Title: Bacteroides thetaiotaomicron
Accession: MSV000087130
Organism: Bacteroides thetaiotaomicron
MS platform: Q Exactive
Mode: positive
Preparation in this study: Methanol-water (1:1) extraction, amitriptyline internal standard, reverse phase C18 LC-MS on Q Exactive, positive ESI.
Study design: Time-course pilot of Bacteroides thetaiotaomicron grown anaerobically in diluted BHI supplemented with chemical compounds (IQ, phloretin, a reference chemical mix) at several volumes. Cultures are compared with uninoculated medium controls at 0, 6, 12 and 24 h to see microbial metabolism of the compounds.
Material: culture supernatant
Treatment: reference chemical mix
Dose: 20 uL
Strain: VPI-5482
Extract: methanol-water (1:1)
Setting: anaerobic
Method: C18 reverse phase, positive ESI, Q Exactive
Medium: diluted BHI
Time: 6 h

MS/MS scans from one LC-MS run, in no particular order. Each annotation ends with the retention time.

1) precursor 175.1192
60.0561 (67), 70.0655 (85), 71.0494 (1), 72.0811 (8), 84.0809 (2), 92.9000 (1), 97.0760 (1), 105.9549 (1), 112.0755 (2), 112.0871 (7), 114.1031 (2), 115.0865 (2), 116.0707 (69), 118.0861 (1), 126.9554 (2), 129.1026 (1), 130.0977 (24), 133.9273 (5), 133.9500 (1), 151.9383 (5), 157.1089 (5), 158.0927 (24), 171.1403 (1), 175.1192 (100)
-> Neutral formula C6H14N4O2 ([M+H]+); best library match Arginine, SMILES N=C(N)NCCCC(N)C(=O)O. Observed at 0.60 min.
Peak assignments: 70.0655 C4H8N+ | 72.0811 C4H10N+ | 112.0871 C5H10N3+ | 114.1031 C5H12N3+ | 115.0865 C5H11N2O+ | 116.0707 C5H10NO2+ from *CCCC(N)C(=O)O | 130.0977 C5H12N3O+ | 157.1089 C6H13N4O+ | 158.0927 C6H12N3O2+ | 175.1192 C6H15N4O2+ (precursor)

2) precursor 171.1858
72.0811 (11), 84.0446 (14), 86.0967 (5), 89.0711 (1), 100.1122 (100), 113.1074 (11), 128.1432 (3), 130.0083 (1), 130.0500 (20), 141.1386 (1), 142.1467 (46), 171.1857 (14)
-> C10H23N2+; most likely C10H22N2 as [M+H]+. No structure assigned. Observed at 10.74 min.
Peak assignments: 72.0811 C4H10N+ | 86.0967 C5H12N+ | 100.1122 C6H14N+ | 113.1074 C6H13N2+ | 171.1857 C10H23N2+ (precursor)

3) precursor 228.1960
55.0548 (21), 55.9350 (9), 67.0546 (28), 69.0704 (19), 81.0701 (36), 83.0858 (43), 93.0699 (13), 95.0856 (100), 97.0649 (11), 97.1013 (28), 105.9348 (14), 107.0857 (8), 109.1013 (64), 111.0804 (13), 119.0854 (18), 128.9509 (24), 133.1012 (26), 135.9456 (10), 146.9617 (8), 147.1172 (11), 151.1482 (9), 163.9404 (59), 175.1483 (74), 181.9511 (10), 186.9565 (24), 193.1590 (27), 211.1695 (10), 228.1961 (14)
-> Composition C13H26NO2+; not identified further. Observed at 8.80 min.
Peak assignments: 55.0548 C4H7+ | 67.0546 C5H7+ | 69.0704 C5H9+ | 81.0701 C6H9+ | 83.0858 C6H11+ | 93.0699 C7H9+ | 95.0856 C7H11+ | 97.0649 C6H9O+ | 97.1013 C7H13+ | 107.0857 C8H11+ | 109.1013 C8H13+ | 111.0804 C7H11O+ | 119.0854 C9H11+ | 133.1012 C10H13+ | 147.1172 C11H15+ | 151.1482 C11H19+ | 175.1483 C13H19+ | 193.1590 C13H21O+ | 211.1695 C13H23O2+ | 228.1961 C13H26NO2+ (precursor)

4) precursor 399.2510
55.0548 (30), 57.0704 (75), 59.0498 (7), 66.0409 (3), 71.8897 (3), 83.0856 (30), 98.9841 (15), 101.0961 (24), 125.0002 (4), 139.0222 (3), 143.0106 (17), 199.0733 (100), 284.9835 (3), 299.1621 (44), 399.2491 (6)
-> Best structure, with high confidence: Tri(butoxyethyl)phosphate, CCCCOCCOP(=O)(OCCOCCCC)OCCOCCCC (C18H39O7P, [M+H]+). Observed at 11.13 min.
Peak assignments: 55.0548 C4H7+ | 57.0704 C4H9+ from *CCCC | 59.0498 C3H7O+ | 83.0856 C6H11+ | 98.9841 H4O4P+ | 101.0961 C6H13O+ from *CCOCCCC | 143.0106 C2H8O5P+ | 199.0733 C6H16O5P+ | 299.1621 C12H28O6P+ from *OP(=O)(OCCOCCCC)OCCOCCCC | 399.2491 C18H40O7P+ (precursor)
Ranked candidates for C18H39O7P [M+H]+: 97% Tri(butoxyethyl)phosphate, CCCCOCCOP(=O)(OCCOCCCC)OCCOCCCC | 3% other

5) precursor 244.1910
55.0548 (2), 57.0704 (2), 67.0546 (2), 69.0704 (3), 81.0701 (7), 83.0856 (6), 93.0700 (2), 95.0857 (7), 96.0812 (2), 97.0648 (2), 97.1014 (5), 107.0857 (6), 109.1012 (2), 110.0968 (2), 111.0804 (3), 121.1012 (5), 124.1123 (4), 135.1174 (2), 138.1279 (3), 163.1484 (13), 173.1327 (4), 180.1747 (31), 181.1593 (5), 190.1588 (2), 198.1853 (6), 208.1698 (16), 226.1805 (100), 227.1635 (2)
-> C13H26NO3+; most likely C13H25NO3 as [M+H]+. No structure assigned. Likely class: Fatty Acyls. Observed at 8.11 min.
Peak assignments: 81.0701 C6H9+ | 83.0856 C6H11+ | 95.0857 C7H11+ | 97.1014 C7H13+ | 107.0857 C8H11+ | 121.1012 C9H13+ | 163.1484 C12H19+ | 180.1747 C12H22N+ | 181.1593 C12H21O+ | 198.1853 C12H24NO+ | 208.1698 C13H22NO+ | 226.1805 C13H24NO2+
Ranked candidates for C13H25NO3 [M+H]+: 21% 13-amino-13-oxotridecanoic acid, NC(=O)CCCCCCCCCCCC(=O)O (in silico) | 79% other
